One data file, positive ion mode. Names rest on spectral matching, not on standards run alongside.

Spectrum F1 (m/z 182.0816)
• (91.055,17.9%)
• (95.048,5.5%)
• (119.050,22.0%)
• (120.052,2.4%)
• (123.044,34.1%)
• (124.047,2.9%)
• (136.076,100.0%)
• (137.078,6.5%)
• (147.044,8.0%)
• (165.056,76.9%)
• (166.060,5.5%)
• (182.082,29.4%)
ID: Putatively Tyrosine (C9H11NO3, [M+H]+): NC(Cc1ccc(O)cc1)C(=O)O. Class: Organic acids and derivatives > Carboxylic acids and derivatives. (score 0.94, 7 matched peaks). RT = 31 s.
Fragment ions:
- 91.055: C7H7+ (C2H5NO3 lost)
- 119.050: C8H7O+ (CH5NO2 lost)
- 123.044: C7H7O2+ (C2H5NO lost)
- 136.076: C8H10NO+ (CH2O2 lost)
- 147.044: C9H7O2+ (H2O + NH3 lost)
- 165.056: C9H9O3+ (NH3 lost)
- 182.082: C9H12NO3+ (precursor)

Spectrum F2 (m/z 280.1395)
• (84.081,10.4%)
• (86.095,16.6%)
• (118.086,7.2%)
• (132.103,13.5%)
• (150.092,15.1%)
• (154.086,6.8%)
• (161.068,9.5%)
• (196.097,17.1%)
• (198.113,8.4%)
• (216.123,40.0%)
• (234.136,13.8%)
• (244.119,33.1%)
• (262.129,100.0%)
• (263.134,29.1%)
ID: Ion C11H22NO7+, likely [M+H]+ of C11H21NO7; structure open. Confidence 0.95. RT = 31 s.
Fragment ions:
- 84.081: C5H10N+
- 118.086: C5H12NO2+
- 132.103: C6H14NO2+
- 150.092: C9H12NO+
- 154.086: C8H12NO2+
- 196.097: C10H14NO3+ (CH8O4 lost)
- 198.113: C10H16NO3+ (CH6O4 lost)
- 216.123: C10H18NO4+ (CH2O2 + H2O lost)
- 244.119: C11H18NO5+ (2 H2O lost)
- 262.129: C11H20NO6+ (H2O lost)
Chance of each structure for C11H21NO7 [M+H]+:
- N-(1-Deoxy-1-fructosyl)valine, CC(C)C(NCC1(O)OC(CO)C(O)C1O)C(=O)O (15%)
- CC(C)C(NCC(=O)C(O)C(O)C(O)CO)C(=O)O (8%)
- N-(1-deoxy-fructopyranos-1-yl)-valine betaine, CC(C)C(NCC1(O)OCC(O)C(O)C1O)C(=O)O (7%)
- something else (70%)

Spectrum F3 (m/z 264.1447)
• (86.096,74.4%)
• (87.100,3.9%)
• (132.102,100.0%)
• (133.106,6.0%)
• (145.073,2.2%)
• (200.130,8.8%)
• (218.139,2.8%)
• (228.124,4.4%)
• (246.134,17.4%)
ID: Ion C11H22NO6+, likely [M+H]+ of C11H21NO6; structure open. Class: Carboxylic acids and derivatives. Confidence 0.98. RT = 31 s.
Fragment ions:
- 86.096: C5H12N+
- 132.102: C6H14NO2+
- 228.124: C11H18NO4+ (2 H2O lost)
- 246.134: C11H20NO5+ (H2O lost)
Chance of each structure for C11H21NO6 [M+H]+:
- CC(C)CC(NCC(=O)C(O)C(O)CO)C(=O)O (8%)
- CC(C)CC(NC1OC(CO)C(O)C1O)C(=O)O (in silico) (3%)
- CC(C)CC(NC(=O)CC(O)C(O)CO)C(=O)O (in silico) (3%)
- something else (86%)

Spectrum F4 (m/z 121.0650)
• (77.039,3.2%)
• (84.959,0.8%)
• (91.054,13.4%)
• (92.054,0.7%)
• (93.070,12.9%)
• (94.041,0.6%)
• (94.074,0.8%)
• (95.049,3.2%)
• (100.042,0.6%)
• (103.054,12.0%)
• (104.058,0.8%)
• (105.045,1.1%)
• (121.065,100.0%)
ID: The ion is C8H9O+. Confidence 1.00. RT = 32 s.
Fragment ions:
- 77.039: C6H5+ (C2H4O lost)
- 91.054: C7H7+ (CH2O lost)
- 93.070: C7H9+ (CO lost)
- 95.049: C6H7O+ (C2H2 lost)
- 103.054: C8H7+ (H2O lost)
- 121.065: C8H9O+ (precursor)

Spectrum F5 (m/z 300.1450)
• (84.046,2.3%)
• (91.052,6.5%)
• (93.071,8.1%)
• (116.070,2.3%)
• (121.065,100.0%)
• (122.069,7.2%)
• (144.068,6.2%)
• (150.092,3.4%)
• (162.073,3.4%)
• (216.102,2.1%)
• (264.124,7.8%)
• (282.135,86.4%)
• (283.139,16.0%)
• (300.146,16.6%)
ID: Ion C14H22NO6+, likely [M+H]+ of C14H21NO6; structure open. Confidence 0.98. RT = 37 s.
Fragment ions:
- 93.071: C7H9+
- 121.065: C8H9O+
- 264.124: C14H18NO4+ (2 H2O lost)
- 282.135: C14H20NO5+ (H2O lost)
- 300.146: C14H22NO6+ (precursor)
Chance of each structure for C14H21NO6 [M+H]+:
- Oc1ccc(CCNCC2(O)OCC(O)C(O)C2O)cc1 (in silico) (6%)
- OCC1OC(O)(CNCCc2ccc(O)cc2)C(O)C1O (in silico) (5%)
- something else (89%)

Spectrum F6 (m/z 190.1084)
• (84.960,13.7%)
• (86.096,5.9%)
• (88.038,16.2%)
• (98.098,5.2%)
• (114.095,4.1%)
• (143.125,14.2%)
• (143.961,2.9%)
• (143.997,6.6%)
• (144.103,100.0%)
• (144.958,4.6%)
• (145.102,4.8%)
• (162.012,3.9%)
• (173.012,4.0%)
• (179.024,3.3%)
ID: The ion is C8H16NO4+. Class: Carboxylic acids and derivatives. Confidence 0.99. RT = 45 s.
Fragment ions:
- 86.096: C5H12N+
- 144.103: C7H14NO2+ (CH2O2 lost)

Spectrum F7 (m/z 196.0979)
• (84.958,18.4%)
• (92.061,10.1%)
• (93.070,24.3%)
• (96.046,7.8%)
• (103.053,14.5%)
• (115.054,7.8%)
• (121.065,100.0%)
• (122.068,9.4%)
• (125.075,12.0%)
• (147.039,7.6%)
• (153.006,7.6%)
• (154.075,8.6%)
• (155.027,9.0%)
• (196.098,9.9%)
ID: The ion is C10H14NO3+. Confidence 0.94. RT = 46 s.
Fragment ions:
- 92.061: C7H8+•
- 93.070: C7H9+
- 115.054: C9H7+ (CH7NO3 lost)
- 121.065: C8H9O+ (C2H5NO2 lost)
- 196.098: C10H14NO3+ (precursor)

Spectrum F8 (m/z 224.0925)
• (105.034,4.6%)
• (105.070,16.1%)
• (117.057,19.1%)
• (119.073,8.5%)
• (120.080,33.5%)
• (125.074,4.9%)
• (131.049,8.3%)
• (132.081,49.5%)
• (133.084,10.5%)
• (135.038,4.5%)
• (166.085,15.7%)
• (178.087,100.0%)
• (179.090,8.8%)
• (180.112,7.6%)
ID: Ion C11H14NO4+, likely [M+H]+ of C11H13NO4; structure open. Class: Carboxylic acids and derivatives. Confidence 0.87. RT = 69 s.
Fragment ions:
- 105.034: C7H5O+
- 105.070: C8H9+
- 117.057: C8H7N+•
- 120.080: C8H10N+
- 131.049: C9H7O+ (C2H7NO3 lost)
- 132.081: C9H10N+ (C2H4O4 lost)
- 178.087: C10H12NO2+ (CH2O2 lost)

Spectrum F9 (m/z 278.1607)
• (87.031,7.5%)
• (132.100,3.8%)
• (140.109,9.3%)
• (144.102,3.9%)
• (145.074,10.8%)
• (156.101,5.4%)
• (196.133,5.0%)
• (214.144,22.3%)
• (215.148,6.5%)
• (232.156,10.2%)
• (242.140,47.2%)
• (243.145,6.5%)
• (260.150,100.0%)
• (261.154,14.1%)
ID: Ion C12H24NO6+, likely [M+H]+ of C12H23NO6; structure open. Confidence 0.99. RT = 104 s.
Fragment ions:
- 196.133: C11H18NO2+ (CH6O4 lost)
- 214.144: C11H20NO3+ (CH2O2 + H2O lost)
- 242.140: C12H20NO4+ (2 H2O lost)
- 260.150: C12H22NO5+ (H2O lost)

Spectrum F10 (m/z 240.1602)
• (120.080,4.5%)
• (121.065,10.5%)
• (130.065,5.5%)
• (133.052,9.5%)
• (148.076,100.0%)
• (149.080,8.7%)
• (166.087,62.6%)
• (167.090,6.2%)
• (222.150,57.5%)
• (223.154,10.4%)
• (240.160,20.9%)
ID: [M+H]+, C13H21NO3, C(NC(C)(C)C)C(O)c1ccc(O)c(CO)c1, Salbutamol [level 2]. (Benzene and substituted derivatives). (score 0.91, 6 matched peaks). RT = 148 s.
Fragment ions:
- 121.065: C8H9O+
- 130.065: C9H8N+
- 166.087: C9H12NO2+ (C4H10O lost)
- 222.150: C13H20NO2+ (H2O lost)
- 240.160: C13H22NO3+ (precursor)

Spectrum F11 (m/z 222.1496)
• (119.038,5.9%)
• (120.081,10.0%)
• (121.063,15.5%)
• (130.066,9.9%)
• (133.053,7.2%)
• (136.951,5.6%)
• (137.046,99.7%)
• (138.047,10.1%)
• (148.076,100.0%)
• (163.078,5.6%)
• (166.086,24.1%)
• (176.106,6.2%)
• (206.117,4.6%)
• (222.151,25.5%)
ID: The ion is C13H20NO2+. Confidence 0.99. RT = 149 s.
Fragment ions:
- 120.081: C8H10N+
- 148.076: C9H10NO+ (C4H10O lost)
- 166.086: C9H12NO2+ (C4H8 lost)
- 206.117: C12H16NO2+ (CH4 lost)
- 222.151: C13H20NO2+ (precursor)

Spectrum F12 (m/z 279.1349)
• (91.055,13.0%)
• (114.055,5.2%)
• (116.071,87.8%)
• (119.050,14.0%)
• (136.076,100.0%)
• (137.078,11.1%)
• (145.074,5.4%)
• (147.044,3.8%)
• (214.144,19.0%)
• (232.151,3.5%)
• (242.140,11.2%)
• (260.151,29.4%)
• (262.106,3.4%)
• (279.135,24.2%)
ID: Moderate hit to tyrosyl-proline, NC(Cc1ccc(O)cc1)C(=O)N1CCCC1C(=O)O; C14H18N2O4 as [M+H]+. The formula is firmer than the structure. Compound class: Carboxylic acids and derivatives. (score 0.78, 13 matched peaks). RT = 151 s.
Fragment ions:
- 91.055: C7H7+
- 114.055: C5H8NO2+
- 116.071: C5H10NO2+
- 119.050: C8H7O+
- 136.076: C8H10NO+
- 147.044: C9H7O2+
- 279.135: C14H19N2O4+ (precursor)

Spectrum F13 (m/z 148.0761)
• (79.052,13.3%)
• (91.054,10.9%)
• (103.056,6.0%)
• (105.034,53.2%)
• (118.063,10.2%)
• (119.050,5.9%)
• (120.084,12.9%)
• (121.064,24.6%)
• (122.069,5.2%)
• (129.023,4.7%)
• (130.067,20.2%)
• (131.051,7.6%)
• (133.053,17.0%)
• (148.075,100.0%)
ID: Ion C9H10NO+, likely [M+H]+ of C9H9NO; structure open. Class: Indoles and derivatives. Confidence 0.90. RT = 151 s.
Fragment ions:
- 91.054: C7H7+ (C2H3NO lost)
- 105.034: C7H5O+ (C2H5N lost)
- 121.064: C8H9O+ (HCN lost)
- 133.053: C8H7NO+•
- 148.075: C9H10NO+ (precursor)

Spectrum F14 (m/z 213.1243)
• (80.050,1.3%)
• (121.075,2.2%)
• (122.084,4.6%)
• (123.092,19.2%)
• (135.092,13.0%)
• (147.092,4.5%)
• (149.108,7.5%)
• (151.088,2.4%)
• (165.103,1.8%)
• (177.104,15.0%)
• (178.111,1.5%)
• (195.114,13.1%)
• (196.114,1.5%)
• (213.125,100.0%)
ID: Ion C10H17N2O3+, likely [M+H]+ of C10H16N2O3; structure open. Class: Diazines. Confidence 0.95. RT = 152 s.
Fragment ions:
- 80.050: C5H6N+
- 122.084: C7H10N2+•
- 123.092: C7H11N2+ (C3H6O3 lost)
- 135.092: C8H11N2+ (C2H6O3 lost)
- 147.092: C9H11N2+ (CH6O3 lost)
- 149.108: C9H13N2+ (CH2O2 + H2O lost)
- 151.088: C8H11N2O+ (C2H6O2 lost)
- 165.103: C9H13N2O+ (CH4O2 lost)
- 177.104: C10H13N2O+ (2 H2O lost)
- 195.114: C10H15N2O2+ (H2O lost)
- 213.125: C10H17N2O3+ (precursor)
Chance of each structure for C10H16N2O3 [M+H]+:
- Cc1cnc(C)c(CC(O)C(O)CO)n1 (in silico) (8%)
- 4-(5,6-dimethylpyrazin-2-yl)butane-1,2,3-triol, Cc1ncc(CC(O)C(O)CO)nc1C (7%)
- Cc1cnc(CC(O)C(O)CO)c(C)n1 (in silico) (4%)
- something else (81%)

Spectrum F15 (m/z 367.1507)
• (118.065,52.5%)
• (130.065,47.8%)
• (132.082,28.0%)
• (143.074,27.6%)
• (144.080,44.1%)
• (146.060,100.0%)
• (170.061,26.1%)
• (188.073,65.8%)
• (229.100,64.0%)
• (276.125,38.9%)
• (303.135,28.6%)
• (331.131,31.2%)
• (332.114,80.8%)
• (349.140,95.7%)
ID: C17H22N2O7, [M+H]+: 1-beta-D-Glucopyranosyl-L-tryptophan or an isomer (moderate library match). NC(Cc1cn(C2OC(CO)C(O)C(O)C2O)c2ccccc12)C(=O)O. RT = 153 s.
Fragment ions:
- 118.065: C8H8N+
- 130.065: C9H8N+
- 132.082: C9H10N+
- 146.060: C9H8NO+
- 276.125: C15H18NO4+ (C2H5NO3 lost)
- 303.135: C16H19N2O4+ (CH2O2 + H2O lost)
- 332.114: C17H18NO6+ (H2O + NH3 lost)

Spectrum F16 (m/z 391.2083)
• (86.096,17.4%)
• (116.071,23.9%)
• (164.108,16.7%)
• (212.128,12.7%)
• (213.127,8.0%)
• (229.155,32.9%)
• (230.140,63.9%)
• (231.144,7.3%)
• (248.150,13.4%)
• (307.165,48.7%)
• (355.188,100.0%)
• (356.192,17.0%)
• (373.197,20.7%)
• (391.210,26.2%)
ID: Ion C17H31N2O8+, likely [M+H]+ of C17H30N2O8; structure open. Confidence 0.90. RT = 155 s.
Fragment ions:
- 86.096: C5H12N+
- 116.071: C5H10NO2+
- 164.108: C10H14NO+
- 212.128: C11H18NO3+
- 213.127: C15H17O+
- 229.155: C11H21N2O3+
- 230.140: C11H20NO4+
- 248.150: C11H22NO5+
- 307.165: C16H23N2O4+ (CH8O4 lost)
- 355.188: C17H27N2O6+ (2 H2O lost)
- 373.197: C17H29N2O7+ (H2O lost)
- 391.210: C17H31N2O8+ (precursor)
Chance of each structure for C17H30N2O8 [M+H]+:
- CC(C)CC(NCC(=O)C(O)C(O)C(O)CO)C(=O)N1CCCC1C(=O)O (in silico) (17%)
- CCC(C)C(NCC(=O)C(O)C(O)C(O)CO)C(=O)N1CCCC1C(=O)O (in silico) (3%)
- something else (80%)

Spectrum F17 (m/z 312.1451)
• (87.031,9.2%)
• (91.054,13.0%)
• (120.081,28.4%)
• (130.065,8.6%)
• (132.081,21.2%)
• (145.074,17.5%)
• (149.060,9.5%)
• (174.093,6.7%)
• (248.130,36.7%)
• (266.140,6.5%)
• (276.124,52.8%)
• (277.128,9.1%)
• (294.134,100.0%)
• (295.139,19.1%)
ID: Ion C15H22NO6+, likely [M+H]+ of C15H21NO6; structure open. Confidence 0.99. RT = 155 s.
Fragment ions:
- 91.054: C7H7+
- 120.081: C8H10N+
- 130.065: C9H8N+
- 132.081: C9H10N+
- 149.060: C9H9O2+
- 248.130: C14H18NO3+ (CH2O2 + H2O lost)
- 266.140: C14H20NO4+ (CH2O2 lost)
- 276.124: C15H18NO4+ (2 H2O lost)
- 294.134: C15H20NO5+ (H2O lost)
Chance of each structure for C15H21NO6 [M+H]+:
- CC1OC(O)(CNC(Cc2ccccc2)C(=O)O)C(O)C1O (in silico) (13%)
- something else (87%)

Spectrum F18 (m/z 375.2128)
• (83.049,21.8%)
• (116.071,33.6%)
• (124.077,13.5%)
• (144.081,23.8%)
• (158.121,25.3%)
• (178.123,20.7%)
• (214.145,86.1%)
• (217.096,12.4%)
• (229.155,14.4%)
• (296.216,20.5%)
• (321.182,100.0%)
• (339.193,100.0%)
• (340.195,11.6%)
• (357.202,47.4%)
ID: The ion is C17H31N2O7+. Possibly formed in the source. Confidence 0.96. RT = 159 s.
Fragment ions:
- 83.049: C5H7O+
- 116.071: C5H10NO2+
- 144.081: C10H10N+
- 178.123: C11H16NO+
- 214.145: C11H20NO3+
- 229.155: C11H21N2O3+
- 321.182: C17H25N2O4+ (3 H2O lost)
- 339.193: C17H27N2O5+ (2 H2O lost)
- 357.202: C17H29N2O6+ (H2O lost)

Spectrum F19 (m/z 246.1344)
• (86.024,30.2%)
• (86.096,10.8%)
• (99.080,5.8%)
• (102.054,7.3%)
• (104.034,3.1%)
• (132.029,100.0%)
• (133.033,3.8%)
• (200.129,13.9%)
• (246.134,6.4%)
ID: Ion C11H20NO5+, likely [M+H]+ of C11H19NO5; structure open. Confidence 1.00. RT = 162 s.
Fragment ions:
- 86.024: C3H4NO2+
- 86.096: C5H12N+
- 99.080: C6H11O+
- 102.054: C4H8NO2+
- 132.029: C4H6NO4+
- 200.129: C10H18NO3+ (CH2O2 lost)
- 246.134: C11H20NO5+ (precursor)
Chance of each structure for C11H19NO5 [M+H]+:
- CCCCCC(=O)CC(NCC(=O)O)C(=O)O (in silico) (20%)
- something else (80%)

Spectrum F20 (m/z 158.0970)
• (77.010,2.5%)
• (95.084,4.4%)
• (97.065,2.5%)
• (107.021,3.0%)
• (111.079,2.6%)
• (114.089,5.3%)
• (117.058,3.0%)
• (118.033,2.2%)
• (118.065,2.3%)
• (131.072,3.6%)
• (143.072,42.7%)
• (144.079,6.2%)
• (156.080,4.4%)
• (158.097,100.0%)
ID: Ion C11H12N+, likely [M+H]+ of C11H11N; structure open. Confidence 0.91. RT = 164 s.
Fragment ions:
- 118.065: C8H8N+ (C3H4 lost)
- 143.072: C10H9N+•
- 158.097: C11H12N+ (precursor)

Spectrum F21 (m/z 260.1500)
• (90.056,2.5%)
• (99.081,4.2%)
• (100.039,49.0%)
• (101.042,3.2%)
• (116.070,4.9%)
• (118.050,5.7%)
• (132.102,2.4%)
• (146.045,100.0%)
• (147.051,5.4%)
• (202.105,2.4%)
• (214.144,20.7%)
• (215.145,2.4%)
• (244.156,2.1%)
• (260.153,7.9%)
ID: Ion C12H22NO5+, likely [M+H]+ of C12H21NO5; structure open. Confidence 0.98. RT = 165 s.
Fragment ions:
- 99.081: C6H11O+
- 100.039: C4H6NO2+
- 116.070: C5H10NO2+
- 118.050: C4H8NO3+
- 146.045: C5H8NO4+
- 214.144: C11H20NO3+ (CH2O2 lost)
- 260.153: C12H22NO5+ (precursor)
Chance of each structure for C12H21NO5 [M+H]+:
- CCCCCC(=O)CC(NC(C)C(=O)O)C(=O)O (in silico) (20%)
- something else (80%)

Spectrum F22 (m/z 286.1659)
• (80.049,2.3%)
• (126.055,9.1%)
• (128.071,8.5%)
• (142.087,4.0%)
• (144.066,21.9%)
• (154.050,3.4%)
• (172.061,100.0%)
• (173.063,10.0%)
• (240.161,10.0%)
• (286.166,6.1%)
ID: Ion C14H24NO5+, likely [M+H]+ of C14H23NO5; structure open. Class: Carboxylic acids and derivatives. Confidence 0.97. RT = 168 s.
Fragment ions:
- 126.055: C6H8NO2+
- 128.071: C6H10NO2+
- 142.087: C7H12NO2+
- 144.066: C6H10NO3+
- 172.061: C7H10NO4+
- 240.161: C13H22NO3+ (CH2O2 lost)
- 286.166: C14H24NO5+ (precursor)

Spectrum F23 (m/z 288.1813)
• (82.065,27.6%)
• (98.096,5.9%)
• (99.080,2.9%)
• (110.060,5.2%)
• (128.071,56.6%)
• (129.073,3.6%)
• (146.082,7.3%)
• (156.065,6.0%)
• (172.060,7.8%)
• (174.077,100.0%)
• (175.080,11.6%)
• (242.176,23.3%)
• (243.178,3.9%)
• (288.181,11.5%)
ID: Ion C14H26NO5+, likely [M+H]+ of C14H25NO5; structure open. Class: Carboxylic acids and derivatives. Confidence 0.98. RT = 170 s.
Fragment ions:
- 82.065: C5H8N+
- 110.060: C6H8NO+
- 128.071: C6H10NO2+
- 146.082: C6H12NO3+
- 172.060: C7H10NO4+
- 174.077: C7H12NO4+
- 242.176: C13H24NO3+ (CH2O2 lost)
- 288.181: C14H26NO5+ (precursor)

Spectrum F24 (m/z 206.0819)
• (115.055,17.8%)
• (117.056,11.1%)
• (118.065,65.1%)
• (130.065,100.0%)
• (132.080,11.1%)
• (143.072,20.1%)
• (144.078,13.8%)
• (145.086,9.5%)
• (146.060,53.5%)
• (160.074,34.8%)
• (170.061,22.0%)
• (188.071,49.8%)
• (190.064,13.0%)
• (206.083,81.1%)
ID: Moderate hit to Indolelactic acid, O=C(O)C(O)Cc1c[nH]c2ccccc12; C11H11NO3 as [M+H]+. The formula is firmer than the structure. (Indoles and derivatives). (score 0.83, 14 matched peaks). RT = 174 s.
Fragment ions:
- 115.055: C9H7+ (C2H5NO3 lost)
- 118.065: C8H8N+ (C3H4O3 lost)
- 130.065: C9H8N+ (C2H4O3 lost)
- 146.060: C9H8NO+ (C2H4O2 lost)
- 170.061: C11H8NO+ (2 H2O lost)
- 188.071: C11H10NO2+ (H2O lost)
- 206.083: C11H12NO3+ (precursor)

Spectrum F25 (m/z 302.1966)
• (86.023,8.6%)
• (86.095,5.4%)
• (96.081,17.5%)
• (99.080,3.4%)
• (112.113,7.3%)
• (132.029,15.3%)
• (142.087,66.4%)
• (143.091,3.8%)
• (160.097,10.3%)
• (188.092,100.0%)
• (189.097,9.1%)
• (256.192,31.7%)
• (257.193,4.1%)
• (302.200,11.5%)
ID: Ion C15H28NO5+, likely [M+H]+ of C15H27NO5; structure open. Confidence 0.99. RT = 174 s.
Fragment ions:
- 86.023: C3H4NO2+
- 96.081: C6H10N+
- 112.113: C7H14N+
- 132.029: C4H6NO4+
- 142.087: C7H12NO2+
- 160.097: C7H14NO3+
- 188.092: C8H14NO4+
- 256.192: C14H26NO3+ (CH2O2 lost)
- 302.200: C15H28NO5+ (precursor)

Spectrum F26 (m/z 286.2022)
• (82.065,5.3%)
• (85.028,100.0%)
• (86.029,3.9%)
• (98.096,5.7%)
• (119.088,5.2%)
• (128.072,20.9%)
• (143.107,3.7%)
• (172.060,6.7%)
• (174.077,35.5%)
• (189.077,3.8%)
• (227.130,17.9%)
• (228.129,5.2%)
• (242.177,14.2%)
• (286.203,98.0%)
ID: The ion is C15H28NO4+. Confidence 0.98. RT = 179 s.
Fragment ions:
- 82.065: C5H8N+
- 85.028: C4H5O2+
- 98.096: C6H12N+
- 172.060: C7H10NO4+
- 174.077: C7H12NO4+
- 286.203: C15H28NO4+ (precursor)

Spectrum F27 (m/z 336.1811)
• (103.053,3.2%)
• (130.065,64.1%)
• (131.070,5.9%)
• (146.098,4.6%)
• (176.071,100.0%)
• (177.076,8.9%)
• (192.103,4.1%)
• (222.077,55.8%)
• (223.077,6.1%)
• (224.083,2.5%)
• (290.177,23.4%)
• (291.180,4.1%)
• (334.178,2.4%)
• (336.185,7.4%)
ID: Ion C18H26NO5+, likely [M+H]+ of C18H25NO5; structure open. Class: Carboxylic acids and derivatives. Confidence 0.98. RT = 183 s.
Fragment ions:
- 130.065: C9H8N+
- 146.098: C10H12N+
- 176.071: C10H10NO2+
- 192.103: C11H14NO2+
- 222.077: C11H12NO4+
- 290.177: C17H24NO3+ (CH2O2 lost)
- 336.185: C18H26NO5+ (precursor)
Chance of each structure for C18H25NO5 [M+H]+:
- CCCCCC(=O)CC(NC(Cc1ccccc1)C(=O)O)C(=O)O (in silico) (17%)
- something else (83%)

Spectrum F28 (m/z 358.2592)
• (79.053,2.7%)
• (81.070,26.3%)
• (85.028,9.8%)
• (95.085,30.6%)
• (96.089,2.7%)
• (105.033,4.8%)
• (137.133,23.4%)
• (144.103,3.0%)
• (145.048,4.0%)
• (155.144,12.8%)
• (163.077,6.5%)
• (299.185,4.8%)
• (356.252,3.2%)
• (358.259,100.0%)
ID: The ion is C19H36NO5+. Confidence 1.00. RT = 202 s.
Fragment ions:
- 81.070: C6H9+
- 85.028: C4H5O2+
- 95.085: C7H11+
- 105.033: C7H5O+
- 137.133: C10H17+
- 144.103: C7H14NO2+
- 155.144: C10H19O+
- 299.185: C16H27O5+ (C3H9N lost)
- 358.259: C19H36NO5+ (precursor)

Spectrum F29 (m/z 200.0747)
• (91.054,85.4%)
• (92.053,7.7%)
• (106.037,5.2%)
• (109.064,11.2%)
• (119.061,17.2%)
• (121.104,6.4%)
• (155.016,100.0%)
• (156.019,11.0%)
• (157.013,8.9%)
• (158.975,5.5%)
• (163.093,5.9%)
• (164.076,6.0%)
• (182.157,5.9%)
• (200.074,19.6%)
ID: The ion is C9H14NO2S+. Class: Benzene and substituted derivatives. Confidence 1.00. RT = 205 s.
Fragment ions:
- 91.054: C7H7+
- 92.053: C3H10NS+
- 155.016: C7H7O2S+ (C2H7N lost)
- 200.074: C9H14NO2S+ (precursor)

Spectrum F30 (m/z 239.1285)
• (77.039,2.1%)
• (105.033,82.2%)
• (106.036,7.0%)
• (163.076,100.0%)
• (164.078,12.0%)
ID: Ion C13H19O4+, likely [M+H]+ of C13H18O4; structure open. Class: Benzene and substituted derivatives. Confidence 1.00. RT = 206 s.
Fragment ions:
- 105.033: C7H5O+
- 163.076: C10H11O2+ (C3H8O2 lost)
Chance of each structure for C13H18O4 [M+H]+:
- 1-(2-hydroxypropoxy)propan-2-yl benzoate, CC(O)COCC(C)OC(=O)c1ccccc1 (30%)
- 3-(3-hydroxypropoxy)propyl benzoate, O=C(OCCCOCCCO)c1ccccc1 (12%)
- 2-(2-hydroxypropoxy)propyl benzoate, CC(O)COC(C)COC(=O)c1ccccc1 (6%)
- 1-(1-hydroxypropan-2-yloxy)propan-2-yl benzoate, CC(CO)OCC(C)OC(=O)c1ccccc1 (6%)
- 2-(1-hydroxypropan-2-yloxy)propyl benzoate, CC(CO)OC(C)COC(=O)c1ccccc1 (3%)
- something else (43%)

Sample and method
Organism: Homo sapiens
Acquired on: maXis
Study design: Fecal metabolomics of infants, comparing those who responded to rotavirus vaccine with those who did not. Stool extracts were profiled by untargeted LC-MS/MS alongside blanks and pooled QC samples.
Material: stool
Treatment: antibiotic use: <1 week
Extract: 90% ethanol
Cesarean delivery: No
Clinical group: rotavirus vaccine non-responder
Project: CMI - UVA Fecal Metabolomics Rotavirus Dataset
